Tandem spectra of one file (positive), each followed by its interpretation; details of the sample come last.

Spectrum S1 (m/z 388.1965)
strong (>30%): 321.1338 [C17H21O6+ loss of CH9NO2] 293.1391 [C16H21O5+ loss of C2H9NO3] 339.1444 [C17H23O7+ loss of CH7NO] 261.1129 [C15H17O4+ loss of C3H13NO4] 353.1604 [C18H25O7+ loss of H2O + NH3] 233.1175 279.1232 [C15H19O5+ loss of C3H11NO3] 275.1283 [C16H19O4+ loss of C2H11NO4] 307.1184 [C16H19O6+ loss of C2H11NO2] 289.1077 [C16H17O5+ loss of C2H13NO3] 215.1073 219.1017 201.0916 [C13H13O2+ loss of C5H17NO6] 247.1335 [C15H19O3+ loss of C3H11NO5] 303.1232 [C17H19O5+ loss of CH11NO3] 307.1546 [C17H23O5+ loss of CH7NO3] 243.1025 [C15H15O3+ loss of C3H15NO5] 311.1494 [C16H23O6+ loss of C2H7NO2] 247.0970 173.0965 [C12H13O+] 321.1698
medium (5-30%): 191.1070 [C12H15O2+ loss of C6H15NO6] 325.1653 [C17H25O6+ loss of CH5NO2] 229.0869 167.0705 [C9H11O3+] 205.1226 [C13H17O2+ loss of C5H13NO6] 177.0914 [C11H13O2+] 265.1078 217.1227 123.0806 [C8H11O+] 371.1717 [C18H27O8+ loss of NH3] 233.0821 119.0858 [C9H11+] 335.1860 109.0650 [C7H9O+] 187.1121 [C13H15O+]
Likely formula C18H26O8 ([M+NH4]+, ion C18H30NO8+). Confidence 0.97. It comes off at 7.3 min.

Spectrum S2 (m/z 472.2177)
strong (>30%): 405.1544 [C21H25O8+ loss of CH9NO2] 454.1973 377.1601 [C20H25O7+ loss of C2H9NO3] 437.1779 359.1491 [C20H23O6+ loss of C2H11NO4] 345.1337 [C19H21O6+ loss of C3H13NO4] 423.1646 [C21H27O9+ loss of CH7NO] 299.1284 317.1389 285.1128 363.1451 [C19H23O7+ loss of C3H11NO3] 327.1229 [C19H19O5+ loss of C3H15NO5] 331.1543 [C19H23O5+ loss of C3H11NO5] 387.1436 [C21H23O7+ loss of CH11NO3] 391.1764 [C21H27O7+ loss of CH7NO3] 373.1279 [C20H21O7+ loss of C2H13NO3] 303.1230 271.1331 419.1609 395.1744 313.1443 [C19H21O4+ loss of C3H13NO6] 387.1821 257.1186 215.1078 [C14H15O2+] 313.1076 109.0649 [C7H9O+] 363.1071 229.1224 [C15H17O2+] 95.0492 [C6H7O+] 345.1707 [C20H25O5+ loss of C2H9NO5] 327.1595 [C20H23O4+ loss of C2H11NO6] 243.1022 [C15H15O3+] 405.1948 271.0973 359.1869 [C21H27O5+ loss of CH7NO5] 239.1087
Likely formula C22H30O10 ([M+NH4]+, ion C22H34NO10+). Confidence 0.97. It comes off at 7.3 min.

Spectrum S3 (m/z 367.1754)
strong (>30%): 229.1227 [C15H17O2+ loss of C4H10O5] 289.1445 [C17H21O4+ loss of C2H6O3] 215.1068 [C14H15O2+ loss of C5H12O5] 271.1340 [C17H19O3+ loss of C2H8O4] 243.1386 [C16H19O2+ loss of C3H8O5] 317.1394 [C18H21O5+ loss of CH6O2] 173.0962 [C12H13O+ loss of C7H14O6] 257.1170 [C16H17O3+ loss of C3H10O4] 335.1510 275.1292 187.1121 [C13H15O+ loss of C6H12O6] 119.0857 [C9H11+] 247.1335 [C15H19O3+ loss of C4H8O4] 109.0650 [C7H9O+] 145.1014 [C11H13+] 201.0914 [C13H13O2+ loss of C6H14O5] 211.1123 157.1013 [C12H13+] 349.1655 [C19H25O6+ loss of H2O] 159.0809 [C11H11O+] 229.0876 123.0807 [C8H11O+] 367.1760 [C19H27O7+ (precursor)] 147.0807 [C10H11O+] 171.1171 [C13H15+ loss of C6H12O7] 243.1018 161.0963 [C11H13O+] 303.1605 [C18H23O4+ loss of CH2O2 + H2O] 95.0494 [C6H7O+] 151.0755 [C9H11O2+] 215.0710 107.0857 [C8H11+] 135.0805 [C9H11O+] 201.1276 [C14H17O+ loss of C5H10O6] 189.0913 [C12H13O2+ loss of C7H14O5] 159.1169 [C12H15+]
The ion is C19H27O7+. Confidence 1.00. It comes off at 7.3 min.

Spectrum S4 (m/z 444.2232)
strong (>30%): 377.1603 [C20H25O7+ loss of CH9NO2] 317.1388 [C18H21O5+ loss of C3H13NO4] 409.1904 331.1544 [C19H23O5+ loss of C2H11NO4] 349.1652 [C19H25O6+ loss of C2H9NO3] 395.1713 [C20H27O8+ loss of CH7NO] 299.1281 [C18H19O4+ loss of C3H15NO5] 271.1331 335.1497 [C18H23O6+ loss of C3H11NO3] 359.1492 [C20H23O6+ loss of CH11NO3] 395.1328 303.1232 349.1279 [C18H21O7+ loss of C3H13NO2] 257.1175 345.1337 [C19H21O6+ loss of C2H13NO3] 289.1076 289.1439 363.1444 [C19H23O7+ loss of C2H11NO2] 285.1128 205.0863 [C12H13O3+] 109.0650 [C7H9O+] 317.1022 391.1749 [C21H27O7+ loss of 2 H2O + NH3] 229.1230 [C15H17O2+] 275.1282 335.1128 381.1920 [C20H29O7+ loss of CH5NO2] 127.0755 [C7H11O2+] 243.1024 [C15H15O3+] 201.0914 [C13H13O2+] 303.1595 [C18H23O4+ loss of C3H11NO5] 215.1073 [C14H15O2+] 377.1218 321.1339 261.1126 95.0493 [C6H7O+]
Likely formula C21H30O9 ([M+NH4]+, ion C21H34NO9+). Confidence 0.92. It comes off at 7.4 min.

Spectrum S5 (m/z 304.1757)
strong (>30%): 195.1017 [C11H15O3+ loss of C3H11NO3] 269.1387 [C14H21O5+ loss of H2O + NH3] 237.1124 [C13H17O4+ loss of CH9NO2]
medium (5-30%): 177.0912 [C11H13O2+ loss of C3H13NO4] 149.0963 [C10H13O+ loss of C4H13NO5] 209.1174 [C12H17O3+ loss of C2H9NO3] 167.1068 [C10H15O2+ loss of C4H11NO4] 255.1231 [C13H19O5+ loss of CH7NO] 213.1123 [C11H17O4+ loss of C3H9NO2] 107.0856 [C8H11+ loss of C6H15NO6] 205.0862 [C12H13O3+ loss of C2H13NO3] 227.1280 [C12H19O4+ loss of C2H7NO2] 119.0856 [C9H11+ loss of C5H15NO6] 223.0966 [C12H15O4+ loss of C2H11NO2] 135.0805 [C9H11O+ loss of C5H15NO5] 123.0805 [C8H11O+ loss of C6H15NO5] 151.1119 [C10H15O+ loss of C4H11NO5] 121.1013 [C9H13+ loss of C5H13NO6] 133.1013 [C10H13+ loss of C4H13NO6] 113.0598 [C6H9O2+ loss of C8H17NO4]
weak (<5%): 191.1068 [C12H15O2+ loss of C2H11NO4] 115.0391 [C5H7O3+ loss of C9H19NO3] 241.1071 [C12H17O5+ loss of C2H9NO]
The ion is C14H26NO6+. Confidence 1.00. It comes off at 7.4 min.

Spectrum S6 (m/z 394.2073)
strong (>30%): 217.1074 [C10H17O5+ loss of C7H15NO4] 111.0442 [C6H7O2+] 359.1713 [C17H27O8+ loss of H2O + NH3] 129.0548 [C6H9O3+] 143.0705 [C7H11O3+] 115.0755 [C6H11O2+]
medium (5-30%): 185.0811 [C9H13O4+] 161.0812 [C7H13O4+] 83.0494 [C5H7O+] 97.0650 [C6H9O+] 377.1592
weak (<5%): 123.0806 [C8H11O+] 377.1976
Likely formula C17H28O9 ([M+NH4]+, ion C17H32NO9+). Confidence 1.00. It comes off at 7.4 min.

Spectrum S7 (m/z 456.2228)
strong (>30%): 183.0291 [C8H7O5+] 155.0342 [C7H7O4+] 389.1601 [C21H25O7+ loss of CH9NO2] 361.1656 [C20H25O6+ loss of C2H9NO3] 167.0342 [C8H7O4+] 421.1879 329.1391 [C19H21O5+ loss of C3H13NO4] 343.1548 [C20H23O5+ loss of C2H11NO4] 407.1713 [C21H27O8+ loss of CH7NO] 283.1335 371.1491 [C21H23O6+ loss of CH11NO3] 347.1497 [C19H23O6+ loss of C3H11NO3] 301.1439 311.1284 [C19H19O4+ loss of C3H15NO5] 211.0241 [C9H7O6+] 379.1765 [C20H27O7+ loss of C2H7NO2] 287.1282 315.1598 [C19H23O4+ loss of C3H11NO5] 393.1960 375.1814 [C21H27O6+ loss of CH7NO3] 361.1275 403.1702 269.1179 241.1234 [C16H17O2+] 255.1388 315.1231 357.1335 [C20H21O6+ loss of C2H13NO3] 127.0391 [C6H7O3+] 439.2043 227.1076 [C15H15O2+] 259.1335 [C16H19O3+ loss of C6H15NO6] 407.1316 301.1076
medium (5-30%): 273.1129 245.1171 [C15H17O3+] 107.0857 [C8H11+]
Likely formula C22H30O9 ([M+NH4]+, ion C22H34NO9+). Confidence 0.99. It comes off at 7.4 min.

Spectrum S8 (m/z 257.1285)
strong (>30%): 257.1294 [C15H17N2O2+ (precursor)] 229.1341 [C14H17N2O+ loss of CO] 242.1053 [C14H14N2O2+•] 228.0892 [C13H12N2O2+•] 229.0977 [C13H13N2O2+ loss of C2H4] 164.0790 165.0913 [C10H13O2+ loss of C5H4N2]
medium (5-30%): 225.1125 179.1069 [C11H15O2+ loss of C4H2N2] 137.0963 [C9H13O+ loss of C6H4N2O] 119.0857 [C9H11+ loss of C6H6N2O2] 212.1073 [C14H14NO+ loss of CH3NO] 207.1019 193.0863 123.0806 [C8H11O+ loss of C7H6N2O] 197.1176 151.0756 [C9H11O2+ loss of C6H6N2] 125.0963 [C8H13O+ loss of C7H4N2O] 101.0234 147.0807 [C10H11O+ loss of C5H6N2O] 163.0755 [C10H11O2+ loss of C5H6N2] 211.1331 157.0865 105.0336 [C7H5O+ loss of C8H12N2O] 106.0370 200.0944 [C12H12N2O+•] 105.0700 [C8H9+ loss of C7H8N2O2] 197.0827 97.0649 [C6H9O+ loss of C9H8N2O] 161.0964 [C11H13O+ loss of C4H4N2O] 95.0857 [C7H11+ loss of C8H6N2O2] 241.0976 [C14H13N2O2+ loss of CH4] 102.0915 [C5H12NO+ loss of C10H5NO] 107.0857 [C8H11+ loss of C7H6N2O2] 127.0755 [C7H11O2+ loss of C8H6N2] 201.1395 [C13H17N2+ loss of C2O2]
The ion is C15H17N2O2+. Confidence 1.00. It comes off at 7.4 min.

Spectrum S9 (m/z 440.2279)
strong (>30%): 115.0755 [C6H11O2+] 137.0962 [C9H13O+] 405.1919 [C22H29O7+ loss of H2O + NH3] 102.0551 109.1013 [C8H13+] 107.0856 [C8H11+] 184.1335 [C10H18NO2+] 95.0856 [C7H11+] 373.1656 [C21H25O6+ loss of CH9NO2] 345.1705 [C20H25O5+ loss of C2H9NO3] 268.2274 [C16H30NO2+ loss of C6H4O6] 327.1599 [C20H23O4+ loss of C2H11NO4] 117.0911 [C6H13O2+] 391.1765 [C21H27O7+ loss of CH7NO]
medium (5-30%): 81.0702 [C6H9+] 387.1807 [C22H27O6+ loss of 2 H2O + NH3] 97.0649 [C6H9O+] 372.2900 163.1121 [C11H15O+] 345.1335 [C19H21O6+ loss of C3H13NO2] 121.1013 [C9H13+] 391.1382 359.1864 [C21H27O5+ loss of CH7NO3] 133.1012 [C10H13+] 313.1443 [C19H21O4+ loss of C3H13NO4] 93.0700 [C7H9+] 405.1526 119.0857 [C9H11+] 423.2133 355.1546 [C21H23O5+ loss of CH11NO3] 120.0809 331.1548 [C19H23O5+ loss of C3H11NO3] 423.1636 285.1490 299.1646 [C19H23O3+ loss of C3H11NO5] 373.1270
The ion is C22H34NO8+. Confidence 0.97. It comes off at 7.5 min.

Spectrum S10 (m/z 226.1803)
strong (>30%): 226.1805 [C13H24NO2+ (precursor)] 180.1749 [C12H22N+ loss of CH2O2] 163.1484 [C12H19+ loss of CH5NO2]
medium (5-30%): 81.0702 [C6H9+ loss of C7H15NO2] 95.0857 [C7H11+ loss of C6H13NO2] 83.0858 [C6H11+ loss of C7H13NO2] 107.0857 [C8H11+ loss of C5H13NO2] 121.1013 [C9H13+ loss of C4H11NO2] 97.1013 [C7H13+ loss of C6H11NO2] 208.1698 [C13H22NO+ loss of H2O] 181.1589 [C12H21O+ loss of CH3NO] 93.0700 [C7H9+ loss of C6H15NO2] 198.1855 173.1328 [C13H17+ loss of 2 H2O + NH3] 124.1124 [C8H14N+ loss of C5H10O2] 111.0806 [C7H11O+ loss of C6H13NO] 97.0649 [C6H9O+ loss of C7H15NO] 114.0917 [C6H12NO+ loss of C7H12O] 109.1013 [C8H13+ loss of C5H11NO2] 100.0758 [C5H10NO+ loss of C8H14O] 138.1277 [C9H16N+ loss of C4H8O2] 79.0545 [C6H7+ loss of C7H17NO2] 131.0858 [C10H11+ loss of C3H13NO2]
weak (<5%): 135.1170 [C10H15+ loss of C3H9NO2] 110.0967 [C7H12N+ loss of C6H12O2] 125.0962 [C8H13O+ loss of C5H11NO] 190.1589 [C13H20N+ loss of 2 H2O] 123.1171 [C9H15+ loss of C4H9NO2] 191.1434 [C13H19O+ loss of H2O + NH3] 209.1538 [C13H21O2+ loss of NH3] 128.1074 [C7H14NO+ loss of C6H10O] 91.0543 [C7H7+ loss of C6H17NO2] 149.1329 [C11H17+ loss of C2H7NO2] 166.0959 86.0603
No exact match. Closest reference: Brassylic acid, O=C(O)CCCCCCCCCCCC(=O)O ([M+H-H2O]+ 227.1642), shifted by -0.9840 (+HN -O). That gives C13H24NO2+. Most simply O replaced by NH (such as acid to amide), position undetermined. The link is tentative. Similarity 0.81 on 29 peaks. It comes off at 7.5 min.

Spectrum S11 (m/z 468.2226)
strong (>30%): 159.0808 [C11H11O+] 433.1812 81.0702 [C6H9+] 450.1612 401.1583 419.1707 [C22H27O8+ loss of CH7NO] 373.1650 [C21H25O6+ loss of C2H9NO3] 355.1545 [C21H23O5+ loss of C2H11NO4] 451.1998 109.0650 [C7H9O+] 313.1437 415.1686 341.1390 [C20H21O5+ loss of C3H13NO4] 387.1810 [C22H27O6+ loss of CH7NO3] 295.1333 197.0543 327.1595 [C20H23O4+ loss of C3H11NO5] 161.0966 [C11H13O+] 83.0858 [C6H11+] 131.0858 [C10H11+] 269.1541 [C18H21O2+ loss of C5H13NO7] 119.0856 [C9H11+] 383.1450 195.0577 391.1788 359.1492 [C20H23O6+ loss of C3H11NO3] 229.1229 [C15H17O2+] 95.0493 [C6H7O+] 133.1014 [C10H13+] 359.1869 [C21H27O5+ loss of C2H7NO4] 107.0857 [C8H11+] 267.1383 331.1545 [C19H23O5+ loss of C4H11NO4] 215.1077 [C14H15O2+] 95.0858 [C7H11+] 84.0810
The ion is C23H34NO9+. Confidence 1.00. It comes off at 7.5 min.

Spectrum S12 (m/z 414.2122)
strong (>30%): 181.1225 [C11H17O2+] 102.0551 379.1753 [C20H27O7+ loss of H2O + NH3] 347.1492 [C19H23O6+ loss of CH9NO2] 319.1544 [C18H23O5+ loss of C2H9NO3] 365.1597 [C19H25O7+ loss of CH7NO]
medium (5-30%): 301.1437 [C18H21O4+ loss of C2H11NO4] 287.1281 [C17H19O4+ loss of C3H13NO4] 259.1332 273.1487 [C17H21O3+ loss of C3H11NO5] 333.1700 [C19H25O5+ loss of CH7NO3] 397.1863 [C20H29O8+ loss of NH3] 163.1120 [C11H15O+] 305.1385 [C17H21O5+ loss of C3H11NO3] 241.1229 329.1384 [C19H21O5+ loss of CH11NO3] 361.1646 [C20H25O6+ loss of 2 H2O + NH3] 245.1178 125.0599 [C7H9O2+] 269.1174 [C17H17O3+ loss of C3H15NO5] 337.1651 [C18H25O6+ loss of C2H7NO2] 351.1811 [C19H27O6+ loss of CH5NO2] 315.1227 [C18H19O5+ loss of C2H13NO3] 227.1076 [C15H15O2+ loss of C5H17NO6] 333.1331 [C18H21O6+ loss of C2H11NO2] 365.1223 231.1383 [C15H19O2+ loss of C5H13NO6] 231.1024 291.1228 273.1126 319.1179 [C17H19O6+ loss of C3H13NO2] 337.1277 [C17H21O7+ loss of C3H11NO] 364.2855 217.1227 [C14H17O2+ loss of C6H15NO6] 199.1123 [C14H15O+] 213.1280 [C15H17O+]
The ion is C20H32NO8+. Confidence 1.00. It comes off at 7.5 min.

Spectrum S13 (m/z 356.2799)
strong (>30%): 356.2803 [C20H38NO4+ (precursor)]
medium (5-30%): 123.1170 [C9H15+] 140.1435 [C9H18N+] 81.0701 [C6H9+] 84.0810 [C5H10N+] 321.1702
weak (<5%): 339.1810 217.1439 [C11H21O4+ loss of C9H17N] 339.1440 307.1181 95.0857 [C7H11+] 289.1440 307.1545 261.1490 261.1128 279.1233 303.1596 247.0971 321.1337 243.1381 293.1750 289.1078 121.1013 [C9H13+] 293.1390 275.1644 219.1022 233.1174 215.1072 173.0961 [C12H13O+ loss of C8H25NO3] 139.1120 [C9H15O+] 119.0858 [C9H11+] 149.0964 [C10H13O+] 229.1225 247.1338 201.0913 205.1227
Likely formula C20H37NO4 ([M+H]+, ion C20H38NO4+). Class: Fatty Acyls. Confidence 0.96. It comes off at 7.5 min.

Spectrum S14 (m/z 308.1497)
strong (>30%): 122.0602 [C7H8NO+ loss of C9H14O4] 192.1022 [C11H14NO2+ loss of C5H8O3] 248.1286 [C14H18NO3+ loss of C2H4O2]
medium (5-30%): 164.0709 [C9H10NO2+ loss of C7H12O3] 94.0653 [C6H8N+] 136.0759 [C8H10NO+ loss of C8H12O4] 308.1504 [C16H22NO5+ (precursor)] 190.0865 [C11H12NO2+ loss of C5H10O3] 230.1178 [C14H16NO2+ loss of C2H6O3] 216.1021 [C13H14NO2+ loss of C3H8O3] 258.1129 [C15H16NO3+ loss of CH6O2] 229.1435 95.0493 [C6H7O+] 276.1243 [C15H18NO4+ loss of CH4O] 202.1224 [C13H16NO+ loss of C3H6O4]
weak (<5%): 174.0909 [C11H12NO+ loss of C5H10O4] 291.1596 108.0810 [C7H10N+] 188.1062 206.1173 [C12H16NO2+ loss of C4H6O3] 162.0913 [C10H12NO+ loss of C6H10O4]
The ion is C16H22NO5+. Confidence 1.00. It comes off at 7.5 min.

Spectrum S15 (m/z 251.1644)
strong (>30%): 219.1383 [C14H19O2+ loss of CH4O] 173.1328 [C13H17+ loss of C2H6O3]
medium (5-30%): 177.1276 [C12H17O+ loss of C3H6O2] 145.1014 [C11H13+ loss of C4H10O3] 251.1645 [C15H23O3+ (precursor)] 131.0857 [C10H11+ loss of C5H12O3] 191.1432 [C13H19O+ loss of C2H4O2] 191.1069 [C12H15O2+ loss of C3H8O] 219.1025 173.0971 177.0916 [C11H13O2+ loss of C4H10O]
weak (<5%): 133.1013 [C10H13+ loss of C5H10O3] 119.0857 [C9H11+ loss of C6H12O3] 159.1171 [C12H15+ loss of C3H8O3]
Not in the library, but it fragments like Methyl jasmonate (CCC=CCC1C(=O)CCC1CC(=O)OC) offset by +26.0157 = +C2H2. That gives C15H22O3 ([M+H]+). Probably C2H2 more (two carbons and a double bond); the site is not known. The link is tentative. It comes off at 7.5 min.

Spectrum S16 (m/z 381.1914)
strong (>30%): 303.1596 [C18H23O4+ loss of C2H6O3] 285.1490 [C18H21O3+ loss of C2H8O4] 331.1546 [C19H23O5+ loss of CH6O2] 215.1072 [C14H15O2+ loss of C6H14O5] 243.1384 [C16H19O2+ loss of C4H10O5] 243.1020 363.1832 229.1227 [C15H17O2+ loss of C5H12O5] 173.0962 [C12H13O+] 109.0649 [C7H9O+] 119.0857 [C9H11+] 257.1177 271.1335 [C17H19O3+ loss of C3H10O4] 201.0913 [C13H13O2+ loss of C7H16O5] 381.1905 [C20H29O7+ (precursor)] 289.1444 [C17H21O4+ loss of C3H8O3] 303.1232 [C17H19O5+ loss of C3H10O2] 123.0805 [C8H11O+] 157.1014 [C12H13+] 257.1538 [C17H21O2+ loss of C3H8O5] 349.1666 261.1118 [C15H17O4+ loss of C5H12O3] 289.1076 346.1735 187.1119 [C13H15O+ loss of C7H14O6] 171.1168 [C13H15+] 349.1273 107.0856 [C8H11+] 133.1013 [C10H13+] 203.1068 [C13H15O2+ loss of C7H14O5] 225.1282 135.0806 [C9H11O+] 364.1830 229.0869 159.1171 [C12H15+] 161.0965 [C11H13O+]
Likely formula C20H28O7 ([M+H]+, ion C20H29O7+). Confidence 0.95. It comes off at 7.5 min.

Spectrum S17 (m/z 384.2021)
strong (>30%): 349.1647 [C19H25O6+ loss of H2O + NH3] 367.1756 [C19H27O7+ loss of NH3] 289.1438 [C17H21O4+ loss of C2H9NO3] 335.1493 [C18H23O6+ loss of CH7NO] 321.1700 [C18H25O5+ loss of CH5NO2] 317.1386 [C18H21O5+ loss of CH9NO2] 271.1332 [C17H19O3+ loss of C2H11NO4] 307.1542 [C17H23O5+ loss of C2H7NO2] 303.1595 [C18H23O4+ loss of CH7NO3] 331.1541 [C19H23O5+ loss of 2 H2O + NH3] 243.1383 [C16H19O2+ loss of C3H11NO5] 229.1226 275.1281 [C16H19O4+ loss of C3H11NO3] 349.2019 257.1175 [C16H17O3+ loss of C3H13NO4] 307.1177 [C16H19O6+ loss of C3H11NO] 261.1488 [C16H21O3+ loss of C3H9NO4] 335.1124 247.1331 [C15H19O3+ loss of C4H11NO4]
medium (5-30%): 215.1072 299.1281 [C18H19O4+ loss of CH11NO3] 289.1077 [C16H17O5+ loss of C3H13NO2] 331.1911 317.1751 173.0962 [C12H13O+] 303.1230 [C17H19O5+ loss of C2H11NO2] 201.0913 [C13H13O2+ loss of C6H17NO5] 201.1278 [C14H17O+ loss of C5H13NO6] 229.0871 275.0922 181.0501 [C9H9O4+] 187.1119 [C13H15O+ loss of C6H15NO6] 159.1172 [C12H15+] 261.1126 107.0857 [C8H11+] 157.1011 [C12H13+]
Likely formula C19H26O7 ([M+NH4]+, ion C19H30NO7+). Confidence 0.97. It comes off at 7.5 min.

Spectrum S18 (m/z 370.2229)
strong (>30%): 335.1856 [C19H27O5+ loss of H2O + NH3]
medium (5-30%): 233.1177 335.1487 353.1591 321.1335 205.1227 [C13H17O2+ loss of C6H15NO4] 275.1278 [C16H19O4+ loss of C3H13NO2] 353.1966 [C19H29O6+ loss of NH3] 307.1540 [C17H23O5+ loss of C2H9NO] 215.1072 251.1283 [C14H19O4+ loss of C5H13NO2] 187.1120 [C13H15O+ loss of C6H17NO5] 293.1384 [C16H21O5+ loss of C3H11NO] 317.1750 [C19H25O4+ loss of 2 H2O + NH3] 303.1227 261.1123 289.1797 [C18H25O3+ loss of CH7NO3] 243.1022 257.1173 [C16H17O3+ loss of C3H15NO3] 229.1228 289.1438 [C17H21O4+ loss of C2H11NO2] 247.1334 303.1590 [C18H23O4+ loss of CH9NO2] 275.1637 [C17H23O3+ loss of C2H9NO3] 261.1484 [C16H21O3+ loss of C3H11NO3] 317.1385 307.1902 [C18H27O4+ loss of CH5NO2] 321.1696 [C18H25O5+ loss of CH7NO] 145.1014 [C11H13+] 173.0965 [C12H13O+ loss of C7H19NO5] 107.0858 [C8H11+] 191.1071 [C12H15O2+ loss of C7H17NO4] 201.0913 [C13H13O2+ loss of C6H19NO4] 119.0857 [C9H11+] 133.1015 [C10H13+] 171.1168 [C13H15+ loss of C6H17NO6]
Likely formula C19H28O6 ([M+NH4]+, ion C19H32NO6+). Confidence 0.97. It comes off at 7.5 min.

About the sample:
MS platform: Q Exactive
Preparation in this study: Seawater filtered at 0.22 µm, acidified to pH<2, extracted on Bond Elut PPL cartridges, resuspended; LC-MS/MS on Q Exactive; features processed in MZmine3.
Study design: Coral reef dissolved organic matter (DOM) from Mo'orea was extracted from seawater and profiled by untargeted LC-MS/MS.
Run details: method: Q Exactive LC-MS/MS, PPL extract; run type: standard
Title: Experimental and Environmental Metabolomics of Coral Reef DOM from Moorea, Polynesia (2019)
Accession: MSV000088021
